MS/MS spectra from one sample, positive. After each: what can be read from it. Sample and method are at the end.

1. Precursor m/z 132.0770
+++ [over 25%]: 90.055 [C3H8NO2+]; 132.077 [precursor]. + [up to 5%]: 61.081; 73.028; 84.045; 85.028; 87.063; 88.076; 113.108; 114.067 [C4H8N3O+]; 124.087.
Assignment: Creatine, CN(CC(=O)O)C(=N)N; C4H9N3O2, [M+H]+. No standard was run. Likely class: Carboxylic acids and derivatives.
Candidates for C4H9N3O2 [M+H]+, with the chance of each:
  Creatine, CN(CC(=O)O)C(=N)N 97%
  not listed 3%

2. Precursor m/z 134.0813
+++ [over 25%]: 70.065 [C4H8N+]; 73.029 [C3H5O2+]; 88.076 [C4H10NO+]; 116.070 [C5H10NO2+]; 134.081 [precursor]. ++ [5 to 25%]: 68.049 [C4H6N+]; 89.079.
Assignment: C5H12NO3+; most likely C5H11NO3 as [M+H]+. No structure assigned. Likely class: Carboxylic acids and derivatives.

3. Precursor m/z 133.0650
+++ [over 25%]: 105.070 [C8H9+]; 133.065 [precursor]. ++ [5 to 25%]: 77.039 [C6H5+]; 79.054 [C6H7+]; 123.081. + [up to 5%]: 92.037; 103.055; 120.058.
Assignment: Composition C9H9O+; not identified further. Likely class: Benzene and substituted derivatives.

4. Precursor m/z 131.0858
+++ [over 25%]: 131.086 [precursor]. + [up to 5%]: 91.054 [C7H7+]; 103.054 [C8H7+]; 116.062 [C9H8+•]; 129.070.
Assignment: Composition C10H11+; not identified further. Likely class: Benzene and substituted derivatives.

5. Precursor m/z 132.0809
+++ [over 25%]: 132.081 [precursor]. ++ [5 to 25%]: 91.054 [C7H7+]. + [up to 5%]: 65.039 [C5H5+]; 105.070 [C8H9+]; 109.065; 117.057; 119.061.
Assignment: Composition C9H10N+; not identified further. Likely class: Benzene and substituted derivatives.

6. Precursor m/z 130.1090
+++ [over 25%]: 60.056; 130.109 [precursor]. ++ [5 to 25%]: 71.061 [C3H7N2+]; 85.051; 88.087 [C3H10N3+].
Assignment: C4H12N5+; most likely C4H11N5 as [M+H]+. No structure assigned. Likely class: Organonitrogen compounds.
Candidates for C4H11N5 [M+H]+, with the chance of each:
  1-(diaminomethylidene)-2-ethylguanidine, CCN=C(N)N=C(N)N 13%
  not listed 87%

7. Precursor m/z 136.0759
+++ [over 25%]: 118.065 [C8H8N+]; 136.076 [precursor]. + [up to 5%]: 91.054 [C7H7+]; 94.066 [C6H8N+]; 108.085.
Assignment: Composition C8H10NO+; not identified further.

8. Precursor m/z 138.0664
+++ [over 25%]: 56.013 [C2H2NO+]; 96.961; 97.040 [C4H5N2O+]; 122.097; 138.066 [precursor]. ++ [5 to 25%]: 55.934; 67.054 [C5H7+]; 96.056 [C4H6N3+]; 100.956; 110.095.
Assignment: Composition C6H8N3O+; not identified further.

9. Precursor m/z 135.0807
+++ [over 25%]: 135.081 [precursor]. ++ [5 to 25%]: 107.086 [C8H11+]. + [up to 5%]: 60.044; 60.064; 79.054 [C6H7+]; 91.054 [C7H7+]; 105.070 [C8H9+].
Assignment: Composition C9H11O+; not identified further. Likely class: Benzene and substituted derivatives.

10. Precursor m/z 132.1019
+++ [over 25%]: 55.054 [C4H7+]; 72.081 [C4H10N+]; 115.075 [C6H11O2+]; 132.101 [precursor]. ++ [5 to 25%]: 79.029; 86.097 [C5H12N+]; 119.061. + [up to 5%]: 52.018 [C3H2N+]; 60.044 [C2H6NO+]; 69.070 [C5H9+]; 87.044 [C4H7O2+]; 91.054.
Assignment: C6H14NO2+; most likely C6H13NO2 as [M+H]+. No structure assigned. Likely class: Carboxylic acids and derivatives.
Candidates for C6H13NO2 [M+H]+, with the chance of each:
  (2-amino-2-methylpropyl) acetate, CC(=O)OCC(C)(C)N 16%
  not listed 84%

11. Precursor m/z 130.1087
+++ [over 25%]: 130.109 [precursor]. ++ [5 to 25%]: 60.056; 71.060 [C3H7N2+]. + [up to 5%]: 85.051; 85.066; 88.087 [C3H10N3+]; 113.083 [C4H9N4+].
Assignment: C4H12N5+; most likely C4H11N5 as [M+H]+. No structure assigned. Likely class: Organonitrogen compounds.

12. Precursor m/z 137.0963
+++ [over 25%]: 137.096 [precursor]. ++ [5 to 25%]: 55.018 [C3H3O+]; 67.054 [C5H7+]; 74.096; 91.054 [C7H7+]; 119.086 [C9H11+]. + [up to 5%]: 53.939; 54.034; 55.054 [C4H7+]; 59.060; 60.064; 77.039 [C6H5+]; 79.055 [C6H7+]; 81.045; 90.091; 95.049 [C6H7O+]; 95.085 [C7H11+]; 96.086; 97.075; 99.056; 109.101 [C8H13+].
Assignment: Composition C9H13O+; not identified further.
Candidates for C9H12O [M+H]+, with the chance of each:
  1-(cyclopenten-1-yl)but-3-en-2-one, C=CC(=O)CC1=CCCC1 6%
  nonatrienal, CCC=CC=CC=CC=O 5%
  not listed 89%

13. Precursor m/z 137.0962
+++ [over 25%]: 137.096 [precursor]. ++ [5 to 25%]: 81.070 [C6H9+]; 93.070 [C7H9+]; 95.086 [C7H11+]. + [up to 5%]: 54.947; 58.995; 59.049 [C3H7O+]; 67.055 [C5H7+]; 91.055 [C7H7+]; 97.010; 103.054 [C8H7+]; 107.049 [C7H7O+]; 109.065 [C7H9O+]; 109.101 [C8H13+]; 135.027.
Assignment: C9H13O+; most likely C9H12O as [M+H]+. No structure assigned.
Candidates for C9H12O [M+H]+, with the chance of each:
  1-Phenyl-1-propanol, CCC(O)c1ccccc1 29%
  not listed 71%

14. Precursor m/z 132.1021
+++ [over 25%]: 72.081 [C4H10N+]; 132.102 [precursor]. ++ [5 to 25%]: 60.045 [C2H6NO+]; 72.044 [C3H6NO+]; 86.096 [C5H12N+]; 90.091 [C4H12NO+]; 91.029; 104.058; 115.075 [C6H11O2+]; 119.060.
Assignment: C6H14NO2+; most likely C6H13NO2 as [M+H]+. No structure assigned. Likely class: Carboxylic acids and derivatives.
Candidates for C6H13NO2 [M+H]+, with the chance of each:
  (2-amino-2-methylpropyl) acetate, CC(=O)OCC(C)(C)N 16%
  N-(4-hydroxybutyl)acetamide, CC(=O)NCCCCO 6%
  not listed 78%

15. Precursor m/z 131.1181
+++ [over 25%]: 114.115; 131.118 [precursor]. ++ [5 to 25%]: 70.065 [C4H8N+]; 113.107 [C6H13N2+]. + [up to 5%]: 54.034 [C3H4N+]; 58.065 [C3H8N+]; 59.060 [C2H7N2+]; 71.073; 72.081; 74.096 [C4H12N+]; 77.110; 80.050; 81.044; 83.060; 86.084; 87.055 [C3H7N2O+]; 90.092 [C4H12NO+]; 96.044; 102.127; 116.071; 123.115.
Assignment: C6H15N2O+; most likely C6H14N2O as [M+H]+. No structure assigned.
Candidates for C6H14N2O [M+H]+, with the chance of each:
  N,N-diethyl-N'-hydroxyethanimidamide, CCN(CC)C(C)=NO 29%
  1,4-dimethyl-1-oxidopiperazin-1-ium, CN1CC[N+](C)([O-])CC1 5%
  not listed 66%

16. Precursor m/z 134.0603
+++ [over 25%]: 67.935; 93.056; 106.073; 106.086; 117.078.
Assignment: No confident match or formula.

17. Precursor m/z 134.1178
+++ [over 25%]: 134.118 [precursor]. + [up to 5%]: 58.065 [C3H8N+]; 72.081 [C4H10N+]; 88.075 [C4H10NO+]; 98.096 [C6H12N+]; 112.063; 119.073.
Assignment: C6H16NO2+; most likely C6H15NO2 as [M+H]+. No structure assigned.
Candidates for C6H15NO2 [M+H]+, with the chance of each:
  Ethyl diethanolamine, CCN(CCO)CCO 28%
  not listed 72%

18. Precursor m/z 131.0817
+++ [over 25%]: 56.049 [C3H6N+]; 131.081 [precursor]. ++ [5 to 25%]: 74.060 [C3H8NO+]; 86.060 [C4H8NO+]; 102.055 [C4H8NO2+]. + [up to 5%]: 85.075 [C4H9N2+]; 86.095; 101.071 [C4H9N2O+]; 103.054; 104.071 [C4H10NO2+]; 120.937.
Assignment: Composition C5H11N2O2+; not identified further. Likely class: Carboxylic acids and derivatives.
Candidates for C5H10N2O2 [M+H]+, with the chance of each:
  1,3-diazinane-4-carboxylic acid, O=C(O)C1CCNCN1 23%
  not listed 77%

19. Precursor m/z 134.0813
+++ [over 25%]: 73.028 [C3H5O2+]; 134.080 [precursor]. ++ [5 to 25%]: 54.034 [C3H4N+]; 70.065 [C4H8N+]; 88.076 [C4H10NO+]; 105.070; 116.071 [C5H10NO2+]. + [up to 5%]: 60.056; 60.081 [C3H10N+]; 81.070; 83.060; 111.062; 121.040; 130.159.
Assignment: C5H12NO3+; most likely C5H11NO3 as [M+H]+. No structure assigned. Likely class: Carboxylic acids and derivatives.

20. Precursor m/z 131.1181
+++ [over 25%]: 114.091 [C6H12NO+]; 131.118 [precursor]. ++ [5 to 25%]: 60.044 [C2H6NO+]; 72.081 [C4H10N+ (piece *CCCCN)]; 75.100; 86.097 [C5H12N+]; 103.053; 113.072. + [up to 5%]: 72.045; 86.060 [C4H8NO+].
Assignment: N-acetylputrescine, CC(=O)NCCCCN; C6H14N2O, [M+H]+. No standard was run. Likely class: Carboximidic acids and derivatives.
Candidates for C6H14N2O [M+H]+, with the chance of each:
  N-acetylputrescine, CC(=O)NCCCCN 95%
  not listed 5%

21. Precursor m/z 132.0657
+++ [over 25%]: 56.049 [C3H6N+]; 74.060 [C3H8NO+]; 86.060 [C4H8NO+]; 102.055 [C4H8NO2+]; 132.066 [precursor]. ++ [5 to 25%]: 88.040 [C3H6NO2+]; 104.071 [C4H10NO2+]. + [up to 5%]: 58.065; 60.045 [C2H6NO+]; 90.091.
Assignment: Composition C5H10NO3+; not identified further.

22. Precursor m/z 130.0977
+++ [over 25%]: 70.065 [C4H8N+]; 130.098 [precursor]. ++ [5 to 25%]: 57.070 [C4H9+]; 69.033 [C4H5O+]; 72.044 [C3H6NO+]; 112.087 [C5H10N3+]; 112.112. + [up to 5%]: 84.044; 88.022.
Assignment: C5H12N3O+; most likely C5H11N3O as [M+H]+. No structure assigned.
Candidates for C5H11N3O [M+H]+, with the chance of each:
  4-guanidinobutanal, N=C(N)NCCCC=O 30%
  2-hydroxypyrrolidine-1-carboximidamide, N=C(N)N1CCCC1O 15%
  not listed 55%

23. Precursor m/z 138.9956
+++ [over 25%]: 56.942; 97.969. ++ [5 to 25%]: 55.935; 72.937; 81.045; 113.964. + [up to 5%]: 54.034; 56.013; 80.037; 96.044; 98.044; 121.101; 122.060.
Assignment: Unassigned.

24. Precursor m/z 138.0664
+++ [over 25%]: 56.013 [C2H2NO+]; 60.044 [C2H6NO+]; 97.040 [C4H5N2O+]; 138.066 [precursor]. ++ [5 to 25%]: 60.064; 72.937; 111.054 [C5H7N2O+]; 123.076; 128.951.
Assignment: Composition C6H8N3O+; not identified further.

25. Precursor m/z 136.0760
+++ [over 25%]: 136.076 [precursor]. ++ [5 to 25%]: 91.054 [C7H7+]; 119.049 [C8H7O+]. + [up to 5%]: 72.081; 92.057; 118.066 [C8H8N+]; 119.086.
Assignment: Composition C8H10NO+; not identified further.
